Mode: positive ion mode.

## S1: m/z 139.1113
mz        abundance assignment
139.111   70.9      C9H15O+ (precursor)
121.101   40.7      C9H13+ loss of H2O
121.028   18.2
116.972   9.2
98.962    9.2
97.065    20.1      C6H9O+ loss of C3H6
95.086    32.9      C7H11+ loss of C2H4O
93.070    62.8      C7H9+ loss of C2H6O
84.960    18.9
83.050    100.0     C5H7O+ loss of C4H8
81.070    23.6      C6H9+ loss of C3H6O
79.055    16.4      C6H7+ loss of C3H8O
69.071    38.5      C5H9+ loss of C4H6O
56.965    99.2
Result: The ion is C9H15O+. Confidence 0.92. Retention time: 7.8 min.

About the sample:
Listed for the study as a whole: Bacteria, Fungi
Mass spectrometer: Q Exactive Plus
Preparation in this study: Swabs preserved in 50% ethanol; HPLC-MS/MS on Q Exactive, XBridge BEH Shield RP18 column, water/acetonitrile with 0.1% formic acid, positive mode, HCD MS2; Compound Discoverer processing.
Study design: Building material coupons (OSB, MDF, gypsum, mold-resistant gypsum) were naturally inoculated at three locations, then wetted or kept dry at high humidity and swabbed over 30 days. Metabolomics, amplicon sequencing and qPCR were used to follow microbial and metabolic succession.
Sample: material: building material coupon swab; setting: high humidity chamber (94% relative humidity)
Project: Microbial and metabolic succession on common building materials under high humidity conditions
